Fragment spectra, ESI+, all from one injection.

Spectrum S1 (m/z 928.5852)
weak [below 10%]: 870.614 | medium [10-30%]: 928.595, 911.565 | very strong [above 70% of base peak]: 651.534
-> PI 40:6, C49H83O13P, [M+NH4]+; phosphatidylinositol by its class-specific fragments. Retention 349 s.

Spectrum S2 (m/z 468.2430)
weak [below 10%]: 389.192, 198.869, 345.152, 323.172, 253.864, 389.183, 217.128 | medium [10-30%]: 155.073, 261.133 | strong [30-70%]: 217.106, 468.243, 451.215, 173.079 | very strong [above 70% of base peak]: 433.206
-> Peaks explained: 451.215 C20H35O11+, 433.206 C20H33O10+, 323.172 C14H27O8+, 261.133 C12H21O6+. Ion formula C20H38NO11+; adduct and structure open. Likely class: Carboxylic acids and derivatives. (p = 0.92). Retention 23 s.

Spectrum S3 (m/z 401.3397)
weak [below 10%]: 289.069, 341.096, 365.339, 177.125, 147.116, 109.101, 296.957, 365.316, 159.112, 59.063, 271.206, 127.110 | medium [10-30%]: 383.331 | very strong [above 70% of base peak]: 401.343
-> Fragments: 383.331 C27H43O+, 271.206 C19H27O+, 147.116 C11H15+, 109.101 C8H13+. Ion C27H45O2+, likely [M+H]+ of C27H44O2; structure open. Likely class: Steroids and steroid derivatives. (p = 0.90). Retention 231 s.
Structure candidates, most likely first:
alfacalcidol, C=C1C(=CC=C2CCCC3(C)C2CCC3C(C)CCCC(C)C)CC(O)CC1O as [M+H]+ (35%)
cholesta-5,7-dien-3beta,25-diol, CC(CCCC(C)(C)O)C1CCC2C3=CC=C4CC(O)CCC4(C)C3CCC21C as [M+H]+ (8%)
7-Dehydrocholesterol 5,6-oxide, CC(C)CCCC(C)C1CCC2C3=CC4OC45CC(O)CCC5(C)C3CCC21C as [M+H]+ (6%)
cholestan-6-oxo-3,5-diol (LMST01010126), CC(C)CCCC(C)C1CCC2C3CC(=O)C4(O)CC(O)CCC4(C)C3CCC12C as [M+H-H2O]+ (5%)
other (46%)

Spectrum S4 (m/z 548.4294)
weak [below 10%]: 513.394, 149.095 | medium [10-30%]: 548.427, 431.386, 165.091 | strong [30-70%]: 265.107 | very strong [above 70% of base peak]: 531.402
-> Fragment formulas: 531.402 C33H55O5+, 513.394 C33H53O4+, 431.386 C29H51O2+, 265.107 C14H17O5+, 165.091 C10H13O2+. [M+NH4]+ of C33H54O5: vitamin e succinate, Cc1c(C)c2c(c(C)c1OC(=O)CCC(=O)O)CCC(C)(CCCC(C)CCCC(C)CCCC(C)C)O2, or an isomer much like it. Likely class: Prenol lipids. (p = 0.91). Retention 275 s.
Structure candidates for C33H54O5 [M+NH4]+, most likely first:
vitamin e succinate, Cc1c(C)c2c(c(C)c1OC(=O)CCC(=O)O)CCC(C)(CCCC(C)CCCC(C)CCCC(C)C)O2 (91%)
other (9%)

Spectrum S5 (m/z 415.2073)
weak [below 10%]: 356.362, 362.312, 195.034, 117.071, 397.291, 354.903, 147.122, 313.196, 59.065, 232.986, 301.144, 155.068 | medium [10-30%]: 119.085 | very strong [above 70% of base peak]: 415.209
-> Main product ions: 155.068 C6H12NaO3+, 119.085 C9H11+, 117.071 C9H9+. Ion formula C22H32NaO6+; adduct and structure open. (p = 0.94). Retention 219 s.

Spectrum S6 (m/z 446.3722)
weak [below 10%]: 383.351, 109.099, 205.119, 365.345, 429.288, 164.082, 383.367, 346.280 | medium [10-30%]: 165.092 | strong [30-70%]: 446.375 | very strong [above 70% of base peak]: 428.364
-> Peaks explained: 428.364 C27H46N3O+, 165.092 C10H13O2+. Best formula C27H47N3O2 as [M+H]+; not identified further. Retention 222 s.

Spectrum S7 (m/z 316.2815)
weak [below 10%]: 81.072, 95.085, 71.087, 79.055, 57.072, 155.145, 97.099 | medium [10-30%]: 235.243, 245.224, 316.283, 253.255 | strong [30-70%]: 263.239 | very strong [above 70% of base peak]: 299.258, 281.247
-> Peaks explained: 299.258 C18H35O3+, 281.247 C18H33O2+, 263.239 C18H31O+. Ion C18H38NO3+, likely [M+NH4]+ of C18H34O3; structure open. Likely class: Fatty Acyls. (p = 0.97). Retention 71 s.
Structure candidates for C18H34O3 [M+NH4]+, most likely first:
10-Oxooctadecanoic acid, CCCCCCCCC(=O)CCCCCCCCC(=O)O (19%)
FA 18:1+1O, CCCCCCCCC1OC1CCCCCCCC(=O)O (13%)
9-Oxooctadecanoic acid, CCCCCCCCCC(=O)CCCCCCCC(=O)O (10%)
8-oxo-octadecanoic acid, CCCCCCCCCCC(=O)CCCCCCC(=O)O (3%)
12-Oxooctadecanoic acid, CCCCCCC(=O)CCCCCCCCCCC(=O)O (3%)
other (52%)

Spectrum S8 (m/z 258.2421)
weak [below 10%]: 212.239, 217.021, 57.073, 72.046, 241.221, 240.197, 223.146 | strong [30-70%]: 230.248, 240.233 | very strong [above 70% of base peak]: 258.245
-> Fragment formulas: 240.233 C15H30NO+, 230.248 C14H32NO+, 212.239 C14H30N+. Ion C15H32NO2+, likely [M+H]+ of C15H31NO2; structure open. (p = 0.92). Retention 78 s.

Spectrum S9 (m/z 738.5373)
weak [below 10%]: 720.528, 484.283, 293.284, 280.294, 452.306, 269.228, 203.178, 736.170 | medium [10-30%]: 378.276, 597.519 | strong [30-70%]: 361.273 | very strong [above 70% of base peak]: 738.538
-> Fragment formulas: 484.283 C25H43NO6P+, 361.273 C23H37O3+, 293.284 C20H37O+, 269.228 C20H29+. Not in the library, but it fragments like PE O-36:5 offset by +14.0157 = +CH2. That gives C42H76NO7P ([M+H]+). Suggests one more CH2 (methylated form or homolog). The scaffold is a hypothesis. Retention 421 s.

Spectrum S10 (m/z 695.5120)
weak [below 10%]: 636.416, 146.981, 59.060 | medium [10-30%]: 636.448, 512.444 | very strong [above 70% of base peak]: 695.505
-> Ion C37H73N2NaO6P+, likely [M+Na]+ of C37H73N2O6P; structure open. Likely class: Sphingolipids. (p = 0.98). Retention 279 s.

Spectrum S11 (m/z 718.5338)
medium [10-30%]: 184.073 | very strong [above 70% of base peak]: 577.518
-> Main product ions: 577.518 C37H69O4+, 184.073 C5H15NO4P+. Ion formula C39H77NO8P+; adduct and structure open. Likely class: Glycerophospholipids. (p = 0.99). Retention 416 s.

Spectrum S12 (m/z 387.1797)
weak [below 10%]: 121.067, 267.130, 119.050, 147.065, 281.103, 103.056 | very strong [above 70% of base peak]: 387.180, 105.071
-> Ion C22H27O6+, likely [M+H]+ of C22H26O6; structure open. (p = 0.90). Retention 30 s.
Structure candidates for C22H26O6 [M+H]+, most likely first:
Cc1ccc(C2OC3COC(c4ccc(C)cc4)OC3C(C(O)CO)O2)cc1 (51%)
Cc1ccc(C2OCC(C3OC(c4ccc(C)cc4)OC3C(O)CO)O2)cc1 (5%)
Cc1ccc(C2OCC(C(O)C(O)C3COC(c4ccc(C)cc4)O3)O2)cc1 (4%)
other (40%)

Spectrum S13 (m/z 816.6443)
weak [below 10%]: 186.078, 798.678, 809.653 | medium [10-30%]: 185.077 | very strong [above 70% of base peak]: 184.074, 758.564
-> PC 38:1, C46H90NO8P, [M+H]+; phosphatidylcholine by its class-specific fragments. Only the total of carbons and double bonds is known. Retention 491 s.

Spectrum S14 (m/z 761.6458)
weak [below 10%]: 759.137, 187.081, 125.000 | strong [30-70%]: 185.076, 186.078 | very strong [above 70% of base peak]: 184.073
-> sphingomyelin; SM 38:0;O2; C43H89N2O6P; [M+H]+. Retention 383 s.

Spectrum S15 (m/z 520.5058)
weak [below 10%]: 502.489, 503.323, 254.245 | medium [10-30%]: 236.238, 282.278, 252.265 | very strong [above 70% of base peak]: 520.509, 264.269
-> Cer 18:1;O2/16:0, C34H67NO3, [M+H-H2O]+; ceramide by its class-specific fragments. Double-bond positions are not determined. Retention 415 s.

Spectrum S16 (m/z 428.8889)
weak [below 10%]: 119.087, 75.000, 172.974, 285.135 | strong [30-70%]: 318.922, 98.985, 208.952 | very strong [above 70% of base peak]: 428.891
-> Assigned ions: 208.952 C3H8Cl2O4P+, 119.087 C9H11+. Ion C9H16Cl6O4P+, likely [M+H]+ of C9H15Cl6O4P; structure open. Likely class: Organic phosphoric acids and derivatives. (p = 1.00). Retention 51 s.
Structure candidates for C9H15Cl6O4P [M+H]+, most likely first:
Tris(1,3-dichloro-2-propyl) phosphate, O=P(OC(CCl)CCl)(OC(CCl)CCl)OC(CCl)CCl (11%)
other (89%)

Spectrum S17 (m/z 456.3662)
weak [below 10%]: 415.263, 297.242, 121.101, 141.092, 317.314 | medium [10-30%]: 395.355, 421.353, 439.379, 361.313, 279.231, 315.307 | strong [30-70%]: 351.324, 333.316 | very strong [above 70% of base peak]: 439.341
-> Fragments: 439.341 C26H47O5+, 395.355 C25H47O3+, 351.324 C23H43O2+, 333.316 C23H41O+, 315.307 C23H39+, 279.231 C18H31O2+. Ion C26H50NO5+, likely [M+NH4]+ of C26H46O5; structure open. (p = 0.93). Retention 248 s.
Structure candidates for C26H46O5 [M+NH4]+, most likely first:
CCCCCCCCCCCCCCCCCC=C1CC(CO)(COC(C)=O)OC1=O (46%)
other (54%)

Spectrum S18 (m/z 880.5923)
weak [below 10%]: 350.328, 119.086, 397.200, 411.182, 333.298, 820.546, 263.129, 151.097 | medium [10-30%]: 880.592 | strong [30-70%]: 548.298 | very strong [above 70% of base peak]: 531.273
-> Unassigned. Retention 141 s.

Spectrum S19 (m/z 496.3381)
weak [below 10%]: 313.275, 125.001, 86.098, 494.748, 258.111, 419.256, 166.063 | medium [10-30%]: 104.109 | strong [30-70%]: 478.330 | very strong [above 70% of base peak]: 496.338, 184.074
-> Assigned ions: 478.330 C24H49NO6P+, 313.275 C19H37O3+, 184.074 C5H15NO4P+, 125.001 C2H6O4P+. C24H50NO7P, seen as [M+H]+: LPC 16:0. Branching and the place of the chain on the backbone are not determined. Class: lysophosphatidylcholine. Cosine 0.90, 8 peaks. Retention 101 s.

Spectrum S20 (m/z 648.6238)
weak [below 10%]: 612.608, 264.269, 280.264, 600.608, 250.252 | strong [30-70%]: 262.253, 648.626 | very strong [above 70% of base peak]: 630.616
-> Fragment formulas: 630.616 C42H80NO2+, 262.253 C18H32N+. Ion formula C42H82NO3+; adduct and structure open. Likely class: Sphingolipids. (p = 1.00). Retention 523 s.

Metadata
Sample origin: Homo sapiens
Study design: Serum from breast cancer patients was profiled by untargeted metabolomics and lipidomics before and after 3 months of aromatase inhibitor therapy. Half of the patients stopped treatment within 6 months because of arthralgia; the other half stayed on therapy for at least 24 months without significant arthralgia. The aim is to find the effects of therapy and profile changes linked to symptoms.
Sample: method: positive mode; time: 3 months; treatment: aromatase inhibitor therapy; material: serum; clinical group: no significant arthralgia, stayed on therapy
Study: Metabolomics Workbench ST000695 - GNPS - Pilot metabolomics study of aromatase inhibitor associated arthralgias
